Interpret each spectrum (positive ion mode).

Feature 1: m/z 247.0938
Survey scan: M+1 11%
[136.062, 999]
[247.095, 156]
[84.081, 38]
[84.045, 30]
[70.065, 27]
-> Ion formula C10H11N6O2+; adduct and structure open. Estimated probability 0.95. tR 373 s. Energy setting: 35.
Chance of each structure for C10H10N6O2 [M+H]+: Nc1ncnc2c1ncn2C1CCC(=O)NC1=O (in silico) 0.09; O=C1CCC(C(=O)Nc2ncnc3nc[nH]c23)N1 (in silico) 0.06; not listed 0.85
Peak formulas, by exact mass: 247.095 C10H11N6O2+ precursor; 136.062 C5H6N5+ loss of C5H5NO2

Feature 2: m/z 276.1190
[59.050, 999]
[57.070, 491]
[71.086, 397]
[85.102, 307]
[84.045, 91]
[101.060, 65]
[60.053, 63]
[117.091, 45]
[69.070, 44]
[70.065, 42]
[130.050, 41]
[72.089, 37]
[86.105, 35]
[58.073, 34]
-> Ion formula C10H18N3O6+; adduct and structure open. Another ion of the same compound would help confirm this. Estimated probability 0.94. tR 373 s. Energy setting: 35.
Peak formulas, by exact mass: 130.050 C5H8NO3+ loss of C5H10N2O3; 117.091 C6H13O2+ loss of C4H5N3O4; 101.060 C5H9O2+ loss of C5H9N3O4; 85.102 C6H13+ loss of C4H5N3O6; 84.045 C4H6NO+ loss of C6H12N2O5; 71.086 C5H11+; 70.065 C4H8N+; 69.070 C5H9+; 59.050 C3H7O+; 57.070 C4H9+

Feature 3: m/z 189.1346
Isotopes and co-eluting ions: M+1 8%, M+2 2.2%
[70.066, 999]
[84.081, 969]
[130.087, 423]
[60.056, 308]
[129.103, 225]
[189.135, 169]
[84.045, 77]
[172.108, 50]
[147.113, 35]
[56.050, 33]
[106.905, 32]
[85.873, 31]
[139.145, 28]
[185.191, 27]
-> Ion formula C7H17N4O2+; adduct and structure open. Estimated probability 1.00. tR 378 s. Energy setting: 35.
Peak formulas, by exact mass: 189.135 C7H17N4O2+ precursor; 172.108 C7H14N3O2+ loss of NH3; 130.087 C6H12NO2+ loss of CH5N3; 129.103 C6H13N2O+ loss of CH4N2O; 84.081 C5H10N+ loss of C2H7N3O2; 84.045 C4H6NO+ loss of C3H11N3O; 70.066 C4H8N+ loss of C3H9N3O2

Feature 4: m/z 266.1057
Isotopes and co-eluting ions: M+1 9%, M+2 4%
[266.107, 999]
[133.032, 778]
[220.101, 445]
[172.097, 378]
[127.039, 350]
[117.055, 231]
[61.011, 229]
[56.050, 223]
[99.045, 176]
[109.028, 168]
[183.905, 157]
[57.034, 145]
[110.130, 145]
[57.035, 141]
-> Likely formula C10H19NO5S ([M+H]+, ion C10H20NO5S+). Estimated probability 0.95. tR 389 s. Energy setting: 35.
Peak formulas, by exact mass: 266.107 C10H20NO5S+ precursor; 220.101 C9H18NO3S+ loss of CH2O2; 172.097 C8H14NO3+ loss of C2H6O2S; 133.032 C5H9O2S+ loss of C5H11NO3; 127.039 C6H7O3+ loss of C4H13NO2S; 117.055 C5H9O3+ loss of C5H11NO2S; 109.028 C6H5O2+ loss of C4H15NO3S; 99.045 C5H7O2+ loss of C5H13NO3S; 61.011 C2H5S+; 57.034 C3H5O+; 56.050 C3H6N+

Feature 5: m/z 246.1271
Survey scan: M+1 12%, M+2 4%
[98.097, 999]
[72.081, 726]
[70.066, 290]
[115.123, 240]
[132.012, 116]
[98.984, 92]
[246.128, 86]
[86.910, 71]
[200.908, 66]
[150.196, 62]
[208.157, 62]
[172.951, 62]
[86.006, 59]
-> Best ion formula, uncertain: C10H20N3O2S+. Estimated probability 0.68. tR 391 s. Energy setting: 35.
Peak formulas, by exact mass: 246.128 C10H20N3O2S+ precursor; 132.012 C4H6NO2S+ loss of C6H14N2; 115.123 C6H15N2+ loss of C4H5NO2S; 98.097 C6H12N+ loss of C4H8N2O2S; 86.006 C3H4NS+ loss of C7H16N2O2; 72.081 C4H10N+ loss of C6H10N2O2S; 70.066 C4H8N+ loss of C6H12N2O2S

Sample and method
Species: Vibrio cholerae
Instrument: Thermo Fusion Orbitrap
This injection: method: hilic pos; strain: N16961 background; material: bacterial cells
Project: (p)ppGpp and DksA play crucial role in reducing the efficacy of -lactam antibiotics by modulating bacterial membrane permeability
